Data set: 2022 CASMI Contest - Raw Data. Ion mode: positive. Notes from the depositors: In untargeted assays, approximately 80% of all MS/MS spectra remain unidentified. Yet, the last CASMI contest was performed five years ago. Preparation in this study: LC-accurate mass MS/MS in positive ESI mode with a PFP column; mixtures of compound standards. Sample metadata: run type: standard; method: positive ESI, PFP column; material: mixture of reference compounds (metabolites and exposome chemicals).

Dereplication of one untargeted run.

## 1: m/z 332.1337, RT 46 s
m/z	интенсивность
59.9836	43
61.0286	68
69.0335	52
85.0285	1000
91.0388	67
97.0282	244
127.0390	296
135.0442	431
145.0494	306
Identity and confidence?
Composition C14H22NO8+; not identified further. Class: Organooxygen compounds.
Peak assignments: 61.0286 C2H5O2+; 69.0335 C4H5O+; 85.0285 C4H5O2+; 91.0388 C3H7O3+; 97.0282 C5H5O2+; 127.0390 C6H7O3+; 135.0442 C8H7O2+; 145.0494 C6H9O4+

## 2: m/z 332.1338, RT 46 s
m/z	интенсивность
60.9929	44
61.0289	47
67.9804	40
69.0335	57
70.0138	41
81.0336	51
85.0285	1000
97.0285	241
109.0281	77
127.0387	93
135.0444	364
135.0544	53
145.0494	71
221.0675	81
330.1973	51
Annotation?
Composition C14H22NO8+; not identified further. Class: Organooxygen compounds.
Peak assignments: 60.9929 CHO3+; 61.0289 C2H5O2+; 69.0335 C4H5O+; 81.0336 C5H5O+; 85.0285 C4H5O2+; 97.0285 C5H5O2+; 109.0281 C6H5O2+; 127.0387 C6H7O3+; 135.0444 C8H7O2+; 145.0494 C6H9O4+

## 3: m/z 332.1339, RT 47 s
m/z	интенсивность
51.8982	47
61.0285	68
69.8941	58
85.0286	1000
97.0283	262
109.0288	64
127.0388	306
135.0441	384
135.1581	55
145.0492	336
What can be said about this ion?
Composition C14H22NO8+; not identified further. Class: Organooxygen compounds.
Peak assignments: 61.0285 C2H5O2+; 85.0286 C4H5O2+; 97.0283 C5H5O2+; 109.0288 C6H5O2+; 127.0388 C6H7O3+; 135.0441 C8H7O2+; 145.0492 C6H9O4+

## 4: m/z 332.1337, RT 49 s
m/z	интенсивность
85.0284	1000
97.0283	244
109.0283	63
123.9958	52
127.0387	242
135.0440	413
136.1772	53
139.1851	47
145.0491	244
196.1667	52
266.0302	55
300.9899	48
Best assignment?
Composition C14H22NO8+; not identified further. Class: Organooxygen compounds.
Peak assignments: 85.0284 C4H5O2+; 97.0283 C5H5O2+; 109.0283 C6H5O2+; 127.0387 C6H7O3+; 135.0440 C8H7O2+; 145.0491 C6H9O4+

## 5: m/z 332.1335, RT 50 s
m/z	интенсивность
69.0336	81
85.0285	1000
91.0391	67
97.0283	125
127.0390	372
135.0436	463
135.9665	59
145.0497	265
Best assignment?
Composition C14H22NO8+; not identified further. Class: Organooxygen compounds.
Peak assignments: 69.0336 C4H5O+; 85.0285 C4H5O2+; 91.0391 C3H7O3+; 97.0283 C5H5O2+; 127.0390 C6H7O3+; 135.0436 C8H7O2+; 145.0497 C6H9O4+

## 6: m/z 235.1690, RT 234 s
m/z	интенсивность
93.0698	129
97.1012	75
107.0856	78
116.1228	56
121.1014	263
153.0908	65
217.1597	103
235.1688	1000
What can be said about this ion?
Composition C15H23O2+; not identified further.
Candidates for C15H22O2 [M+H]+, with the chance of each: CC(=CCCC1(C)C2CC3C(C2)C31C)C(=O)O: 17%; alpha-bergamotenoic acid, CC(=CCCC1(C)C2CC=C(C)C1C2)C(=O)O: 4%; CC(=CC(=O)CC1(C)C2CC3C(C2)C31C)CO (in silico): 3%; none of these: 76%
Peak assignments: 93.0698 C7H9+; 97.1012 C7H13+; 107.0856 C8H11+; 121.1014 C9H13+; 153.0908 C9H13O2+ loss of C6H10; 235.1688 C15H23O2+ precursor

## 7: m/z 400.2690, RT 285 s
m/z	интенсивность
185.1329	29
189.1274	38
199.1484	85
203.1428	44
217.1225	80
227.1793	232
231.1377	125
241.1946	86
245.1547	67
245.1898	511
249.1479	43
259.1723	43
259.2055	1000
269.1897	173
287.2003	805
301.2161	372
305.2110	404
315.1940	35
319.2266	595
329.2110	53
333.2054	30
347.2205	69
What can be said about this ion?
Likely formula C21H34O6 ([M+NH4]+, ion C21H38NO6+).
Peak assignments: 199.1484 C15H19+; 203.1428 C14H19O+; 217.1225 C14H17O2+; 241.1946 C18H25+; 259.2055 C18H27O+; 269.1897 C19H25O+; 287.2003 C19H27O2+; 301.2161 C20H29O2+ loss of CH9NO4; 305.2110 C19H29O3+ loss of C2H9NO3; 319.2266 C20H31O3+ loss of CH7NO3; 329.2110 C21H29O3+ loss of H9NO3; 347.2205 C21H31O4+ loss of 2 H2O + NH3

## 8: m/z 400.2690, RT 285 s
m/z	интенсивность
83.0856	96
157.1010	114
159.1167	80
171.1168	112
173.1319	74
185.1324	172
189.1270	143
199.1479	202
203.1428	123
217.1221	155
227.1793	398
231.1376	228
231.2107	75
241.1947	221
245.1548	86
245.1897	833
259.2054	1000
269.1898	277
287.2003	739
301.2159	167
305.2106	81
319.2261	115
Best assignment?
Likely formula C21H34O6 ([M+NH4]+, ion C21H38NO6+).
Peak assignments: 83.0856 C6H11+; 157.1010 C12H13+; 159.1167 C12H15+; 171.1168 C13H15+; 173.1319 C13H17+; 185.1324 C14H17+; 189.1270 C13H17O+; 199.1479 C15H19+; 203.1428 C14H19O+; 217.1221 C14H17O2+; 231.2107 C17H27+; 241.1947 C18H25+; 259.2054 C18H27O+; 269.1898 C19H25O+; 287.2003 C19H27O2+; 301.2159 C20H29O2+ loss of CH9NO4; 305.2106 C19H29O3+ loss of C2H9NO3; 319.2261 C20H31O3+ loss of CH7NO3

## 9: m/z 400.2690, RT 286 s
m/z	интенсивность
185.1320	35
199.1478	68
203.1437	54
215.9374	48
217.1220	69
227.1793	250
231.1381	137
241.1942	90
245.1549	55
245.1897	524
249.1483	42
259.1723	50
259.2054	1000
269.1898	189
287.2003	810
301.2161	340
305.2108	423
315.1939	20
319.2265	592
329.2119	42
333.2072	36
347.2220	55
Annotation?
Likely formula C21H34O6 ([M+NH4]+, ion C21H38NO6+).
Peak assignments: 199.1478 C15H19+; 203.1437 C14H19O+; 217.1220 C14H17O2+; 241.1942 C18H25+; 259.2054 C18H27O+; 269.1898 C19H25O+; 287.2003 C19H27O2+; 301.2161 C20H29O2+ loss of CH9NO4; 305.2108 C19H29O3+ loss of C2H9NO3; 319.2265 C20H31O3+ loss of CH7NO3; 329.2119 C21H29O3+ loss of H9NO3; 347.2220 C21H31O4+ loss of 2 H2O + NH3

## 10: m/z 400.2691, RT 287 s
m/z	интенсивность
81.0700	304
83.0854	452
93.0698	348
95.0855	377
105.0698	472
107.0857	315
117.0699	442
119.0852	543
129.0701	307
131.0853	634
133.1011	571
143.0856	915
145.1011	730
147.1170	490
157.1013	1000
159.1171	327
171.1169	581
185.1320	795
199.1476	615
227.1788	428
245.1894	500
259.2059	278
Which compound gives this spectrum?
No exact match. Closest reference: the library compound, CC1CCC2(C)C(CC(O)C(O)C23CO3)C1(C)CCC1=CC(O)OC1=O ([M+NH4]+ 384.2381), shifted by +16.0313 (+CH4). (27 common, 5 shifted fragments) That gives C21H34O6 ([M+NH4]+). Treat the relationship as a lead only.
Peak assignments: 81.0700 C6H9+; 83.0854 C6H11+; 93.0698 C7H9+; 95.0855 C7H11+; 105.0698 C8H9+; 107.0857 C8H11+; 117.0699 C9H9+; 119.0852 C9H11+; 129.0701 C10H9+; 131.0853 C10H11+; 133.1011 C10H13+; 143.0856 C11H11+; 145.1011 C11H13+; 147.1170 C11H15+; 157.1013 C12H13+; 159.1171 C12H15+; 171.1169 C13H15+; 185.1320 C14H17+; 199.1476 C15H19+

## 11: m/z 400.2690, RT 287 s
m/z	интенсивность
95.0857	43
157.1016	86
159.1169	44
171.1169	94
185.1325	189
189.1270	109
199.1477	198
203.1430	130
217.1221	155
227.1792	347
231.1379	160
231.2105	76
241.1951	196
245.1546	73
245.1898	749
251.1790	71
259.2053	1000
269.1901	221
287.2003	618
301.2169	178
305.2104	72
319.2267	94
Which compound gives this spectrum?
Likely formula C21H34O6 ([M+NH4]+, ion C21H38NO6+).
Peak assignments: 95.0857 C7H11+; 157.1016 C12H13+; 159.1169 C12H15+; 171.1169 C13H15+; 185.1325 C14H17+; 189.1270 C13H17O+; 199.1477 C15H19+; 203.1430 C14H19O+; 217.1221 C14H17O2+; 231.2105 C17H27+; 241.1951 C18H25+; 251.1790 C19H23+; 259.2053 C18H27O+; 269.1901 C19H25O+; 287.2003 C19H27O2+; 301.2169 C20H29O2+ loss of CH9NO4; 305.2104 C19H29O3+ loss of C2H9NO3; 319.2267 C20H31O3+ loss of CH7NO3

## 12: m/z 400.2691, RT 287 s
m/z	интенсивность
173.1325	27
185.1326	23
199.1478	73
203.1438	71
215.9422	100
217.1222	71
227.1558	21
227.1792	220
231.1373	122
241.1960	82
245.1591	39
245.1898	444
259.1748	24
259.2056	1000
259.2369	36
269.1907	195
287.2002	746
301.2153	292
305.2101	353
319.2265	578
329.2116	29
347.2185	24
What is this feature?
Likely formula C21H34O6 ([M+NH4]+, ion C21H38NO6+).
Peak assignments: 199.1478 C15H19+; 203.1438 C14H19O+; 217.1222 C14H17O2+; 259.2056 C18H27O+; 269.1907 C19H25O+; 287.2002 C19H27O2+; 301.2153 C20H29O2+ loss of CH9NO4; 305.2101 C19H29O3+ loss of C2H9NO3; 319.2265 C20H31O3+ loss of CH7NO3

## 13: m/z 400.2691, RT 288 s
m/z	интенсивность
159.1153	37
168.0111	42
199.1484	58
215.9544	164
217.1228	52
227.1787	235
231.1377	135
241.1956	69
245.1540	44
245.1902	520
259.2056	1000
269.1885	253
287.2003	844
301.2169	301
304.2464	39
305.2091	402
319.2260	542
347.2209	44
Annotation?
Likely formula C21H34O6 ([M+NH4]+, ion C21H38NO6+).
Peak assignments: 199.1484 C15H19+; 217.1228 C14H17O2+; 241.1956 C18H25+; 259.2056 C18H27O+; 287.2003 C19H27O2+; 301.2169 C20H29O2+ loss of CH9NO4; 319.2260 C20H31O3+ loss of CH7NO3; 347.2209 C21H31O4+ loss of 2 H2O + NH3

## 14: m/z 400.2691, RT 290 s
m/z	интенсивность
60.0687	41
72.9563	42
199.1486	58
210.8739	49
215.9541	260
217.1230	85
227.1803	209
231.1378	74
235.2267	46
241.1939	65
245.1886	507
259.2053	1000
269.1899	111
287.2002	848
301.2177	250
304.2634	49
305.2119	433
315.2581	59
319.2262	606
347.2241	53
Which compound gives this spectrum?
Likely formula C21H34O6 ([M+NH4]+, ion C21H38NO6+).
Peak assignments: 199.1486 C15H19+; 217.1230 C14H17O2+; 259.2053 C18H27O+; 269.1899 C19H25O+; 287.2002 C19H27O2+; 304.2634 C20H34NO+ loss of CH4O5; 305.2119 C19H29O3+ loss of C2H9NO3; 319.2262 C20H31O3+ loss of CH7NO3

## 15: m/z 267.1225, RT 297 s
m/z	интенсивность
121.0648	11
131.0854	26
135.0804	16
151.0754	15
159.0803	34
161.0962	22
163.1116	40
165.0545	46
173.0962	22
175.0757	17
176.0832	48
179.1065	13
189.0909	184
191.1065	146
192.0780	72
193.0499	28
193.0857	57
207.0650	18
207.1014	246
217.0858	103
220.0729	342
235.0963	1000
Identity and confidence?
Composition C14H19O5+; not identified further.
Peak assignments: 163.1116 C11H15O+; 165.0545 C9H9O3+; 189.0909 C12H13O2+ loss of C2H6O3; 191.1065 C12H15O2+ loss of C2H4O3; 193.0857 C11H13O3+ loss of C3H6O2; 207.1014 C12H15O3+ loss of C2H4O2; 217.0858 C13H13O3+ loss of CH6O2; 220.0729 C12H12O4+•; 235.0963 C13H15O4+ loss of CH4O

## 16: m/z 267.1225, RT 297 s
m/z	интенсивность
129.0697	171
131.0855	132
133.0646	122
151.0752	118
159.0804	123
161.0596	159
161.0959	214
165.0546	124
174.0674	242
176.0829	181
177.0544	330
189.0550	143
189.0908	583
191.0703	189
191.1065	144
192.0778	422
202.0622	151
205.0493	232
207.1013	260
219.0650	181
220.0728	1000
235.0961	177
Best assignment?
Likely formula C14H18O5 ([M+H]+, ion C14H19O5+).
Peak assignments: 129.0697 C10H9+; 131.0855 C10H11+; 133.0646 C9H9O+; 151.0752 C9H11O2+; 159.0804 C11H11O+; 161.0596 C10H9O2+; 161.0959 C11H13O+; 165.0546 C9H9O3+; 174.0674 C11H10O2+•; 176.0829 C11H12O2+•; 177.0544 C10H9O3+ loss of C4H10O2; 189.0550 C11H9O3+ loss of C3H10O2; 189.0908 C12H13O2+ loss of C2H6O3; 191.0703 C11H11O3+ loss of C3H8O2; 191.1065 C12H15O2+ loss of C2H4O3; 192.0778 C11H12O3+•; 202.0622 C12H10O3+•; 205.0493 C11H9O4+ loss of C3H10O; 207.1013 C12H15O3+ loss of C2H4O2; 219.0650 C12H11O4+ loss of C2H8O; 220.0728 C12H12O4+•; 235.0961 C13H15O4+ loss of CH4O

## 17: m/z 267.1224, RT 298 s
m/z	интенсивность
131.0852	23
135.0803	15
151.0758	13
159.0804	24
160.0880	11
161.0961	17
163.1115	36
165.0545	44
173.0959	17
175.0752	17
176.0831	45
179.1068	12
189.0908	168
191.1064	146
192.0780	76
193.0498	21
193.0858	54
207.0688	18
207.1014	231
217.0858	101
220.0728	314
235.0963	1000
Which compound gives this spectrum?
Likely formula C14H18O5 ([M+H]+, ion C14H19O5+).
Peak assignments: 165.0545 C9H9O3+; 189.0908 C12H13O2+ loss of C2H6O3; 191.1064 C12H15O2+ loss of C2H4O3; 193.0858 C11H13O3+ loss of C3H6O2; 207.1014 C12H15O3+ loss of C2H4O2; 217.0858 C13H13O3+ loss of CH6O2; 220.0728 C12H12O4+•; 235.0963 C13H15O4+ loss of CH4O

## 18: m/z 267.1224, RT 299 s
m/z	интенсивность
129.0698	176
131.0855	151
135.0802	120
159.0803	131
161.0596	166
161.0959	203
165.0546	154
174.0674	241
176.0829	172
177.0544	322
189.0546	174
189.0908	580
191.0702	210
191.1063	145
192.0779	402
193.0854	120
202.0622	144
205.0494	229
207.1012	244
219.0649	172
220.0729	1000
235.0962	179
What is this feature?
Composition C14H19O5+; not identified further.
Peak assignments: 129.0698 C10H9+; 131.0855 C10H11+; 135.0802 C9H11O+; 159.0803 C11H11O+; 161.0596 C10H9O2+; 161.0959 C11H13O+; 165.0546 C9H9O3+; 174.0674 C11H10O2+•; 176.0829 C11H12O2+•; 177.0544 C10H9O3+ loss of C4H10O2; 189.0546 C11H9O3+ loss of C3H10O2; 189.0908 C12H13O2+ loss of C2H6O3; 191.0702 C11H11O3+ loss of C3H8O2; 191.1063 C12H15O2+ loss of C2H4O3; 192.0779 C11H12O3+•; 193.0854 C11H13O3+ loss of C3H6O2; 202.0622 C12H10O3+•; 205.0494 C11H9O4+ loss of C3H10O; 207.1012 C12H15O3+ loss of C2H4O2; 219.0649 C12H11O4+ loss of C2H8O; 220.0729 C12H12O4+•; 235.0962 C13H15O4+ loss of CH4O

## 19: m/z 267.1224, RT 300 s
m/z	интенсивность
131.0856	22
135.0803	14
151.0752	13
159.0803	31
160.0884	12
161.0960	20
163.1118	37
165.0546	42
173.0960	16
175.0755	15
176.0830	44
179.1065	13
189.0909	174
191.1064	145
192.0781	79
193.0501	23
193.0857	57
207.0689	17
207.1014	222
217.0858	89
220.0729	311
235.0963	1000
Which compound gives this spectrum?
Likely formula C14H18O5 ([M+H]+, ion C14H19O5+).
Peak assignments: 165.0546 C9H9O3+; 189.0909 C12H13O2+ loss of C2H6O3; 191.1064 C12H15O2+ loss of C2H4O3; 193.0857 C11H13O3+ loss of C3H6O2; 207.1014 C12H15O3+ loss of C2H4O2; 217.0858 C13H13O3+ loss of CH6O2; 220.0729 C12H12O4+•; 235.0963 C13H15O4+ loss of CH4O

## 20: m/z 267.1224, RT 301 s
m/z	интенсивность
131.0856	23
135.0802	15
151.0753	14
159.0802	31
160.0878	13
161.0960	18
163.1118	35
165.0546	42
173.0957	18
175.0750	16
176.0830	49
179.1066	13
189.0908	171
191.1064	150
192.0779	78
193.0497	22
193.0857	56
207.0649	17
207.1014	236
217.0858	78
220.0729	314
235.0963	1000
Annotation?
Composition C14H19O5+; not identified further.
Peak assignments: 165.0546 C9H9O3+; 189.0908 C12H13O2+ loss of C2H6O3; 191.1064 C12H15O2+ loss of C2H4O3; 193.0857 C11H13O3+ loss of C3H6O2; 207.1014 C12H15O3+ loss of C2H4O2; 217.0858 C13H13O3+ loss of CH6O2; 220.0729 C12H12O4+•; 235.0963 C13H15O4+ loss of CH4O

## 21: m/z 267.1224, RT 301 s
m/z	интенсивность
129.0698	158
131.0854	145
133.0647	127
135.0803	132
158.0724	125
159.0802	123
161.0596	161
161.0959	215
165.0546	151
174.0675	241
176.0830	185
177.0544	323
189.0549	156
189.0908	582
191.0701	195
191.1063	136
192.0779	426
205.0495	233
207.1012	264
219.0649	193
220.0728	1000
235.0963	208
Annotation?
Likely formula C14H18O5 ([M+H]+, ion C14H19O5+).
Peak assignments: 129.0698 C10H9+; 131.0854 C10H11+; 133.0647 C9H9O+; 135.0803 C9H11O+; 158.0724 C11H10O+•; 159.0802 C11H11O+; 161.0596 C10H9O2+; 161.0959 C11H13O+; 165.0546 C9H9O3+; 174.0675 C11H10O2+•; 176.0830 C11H12O2+•; 177.0544 C10H9O3+ loss of C4H10O2; 189.0549 C11H9O3+ loss of C3H10O2; 189.0908 C12H13O2+ loss of C2H6O3; 191.0701 C11H11O3+ loss of C3H8O2; 191.1063 C12H15O2+ loss of C2H4O3; 192.0779 C11H12O3+•; 205.0495 C11H9O4+ loss of C3H10O; 207.1012 C12H15O3+ loss of C2H4O2; 219.0649 C12H11O4+ loss of C2H8O; 220.0728 C12H12O4+•; 235.0963 C13H15O4+ loss of CH4O

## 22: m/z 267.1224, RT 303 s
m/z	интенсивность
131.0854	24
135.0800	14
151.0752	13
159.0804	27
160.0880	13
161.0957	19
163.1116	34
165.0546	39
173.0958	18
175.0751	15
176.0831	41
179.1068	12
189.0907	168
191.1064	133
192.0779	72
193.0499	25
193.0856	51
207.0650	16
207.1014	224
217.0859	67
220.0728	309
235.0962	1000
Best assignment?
Composition C14H19O5+; not identified further.
Peak assignments: 189.0907 C12H13O2+ loss of C2H6O3; 191.1064 C12H15O2+ loss of C2H4O3; 193.0856 C11H13O3+ loss of C3H6O2; 207.1014 C12H15O3+ loss of C2H4O2; 217.0859 C13H13O3+ loss of CH6O2; 220.0728 C12H12O4+•; 235.0962 C13H15O4+ loss of CH4O

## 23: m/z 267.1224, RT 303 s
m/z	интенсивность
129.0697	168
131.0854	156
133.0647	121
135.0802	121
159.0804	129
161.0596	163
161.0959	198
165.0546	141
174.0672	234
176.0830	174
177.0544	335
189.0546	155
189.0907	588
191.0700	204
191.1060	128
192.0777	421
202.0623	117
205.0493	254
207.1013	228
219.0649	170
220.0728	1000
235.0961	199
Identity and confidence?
Likely formula C14H18O5 ([M+H]+, ion C14H19O5+).
Peak assignments: 129.0697 C10H9+; 131.0854 C10H11+; 133.0647 C9H9O+; 135.0802 C9H11O+; 159.0804 C11H11O+; 161.0596 C10H9O2+; 161.0959 C11H13O+; 165.0546 C9H9O3+; 174.0672 C11H10O2+•; 176.0830 C11H12O2+•; 177.0544 C10H9O3+ loss of C4H10O2; 189.0546 C11H9O3+ loss of C3H10O2; 189.0907 C12H13O2+ loss of C2H6O3; 191.0700 C11H11O3+ loss of C3H8O2; 191.1060 C12H15O2+ loss of C2H4O3; 192.0777 C11H12O3+•; 202.0623 C12H10O3+•; 205.0493 C11H9O4+ loss of C3H10O; 207.1013 C12H15O3+ loss of C2H4O2; 219.0649 C12H11O4+ loss of C2H8O; 220.0728 C12H12O4+•; 235.0961 C13H15O4+ loss of CH4O

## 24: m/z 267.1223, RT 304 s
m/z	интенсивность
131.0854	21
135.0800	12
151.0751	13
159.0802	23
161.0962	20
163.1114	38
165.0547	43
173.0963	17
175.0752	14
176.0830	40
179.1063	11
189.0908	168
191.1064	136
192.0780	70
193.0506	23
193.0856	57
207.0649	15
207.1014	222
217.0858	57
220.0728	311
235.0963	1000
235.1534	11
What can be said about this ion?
Composition C14H19O5+; not identified further.
Peak assignments: 165.0547 C9H9O3+; 189.0908 C12H13O2+ loss of C2H6O3; 191.1064 C12H15O2+ loss of C2H4O3; 193.0856 C11H13O3+ loss of C3H6O2; 207.1014 C12H15O3+ loss of C2H4O2; 217.0858 C13H13O3+ loss of CH6O2; 220.0728 C12H12O4+•; 235.0963 C13H15O4+ loss of CH4O

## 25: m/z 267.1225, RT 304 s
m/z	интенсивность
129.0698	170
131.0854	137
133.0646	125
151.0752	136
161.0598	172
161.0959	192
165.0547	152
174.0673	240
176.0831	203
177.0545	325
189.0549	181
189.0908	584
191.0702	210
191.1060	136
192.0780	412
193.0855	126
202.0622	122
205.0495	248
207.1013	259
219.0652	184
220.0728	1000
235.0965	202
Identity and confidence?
Likely formula C14H18O5 ([M+H]+, ion C14H19O5+).
Peak assignments: 129.0698 C10H9+; 131.0854 C10H11+; 133.0646 C9H9O+; 151.0752 C9H11O2+; 161.0598 C10H9O2+; 161.0959 C11H13O+; 165.0547 C9H9O3+; 174.0673 C11H10O2+•; 176.0831 C11H12O2+•; 177.0545 C10H9O3+ loss of C4H10O2; 189.0549 C11H9O3+ loss of C3H10O2; 189.0908 C12H13O2+ loss of C2H6O3; 191.0702 C11H11O3+ loss of C3H8O2; 191.1060 C12H15O2+ loss of C2H4O3; 192.0780 C11H12O3+•; 193.0855 C11H13O3+ loss of C3H6O2; 202.0622 C12H10O3+•; 205.0495 C11H9O4+ loss of C3H10O; 207.1013 C12H15O3+ loss of C2H4O2; 219.0652 C12H11O4+ loss of C2H8O; 220.0728 C12H12O4+•; 235.0965 C13H15O4+ loss of CH4O
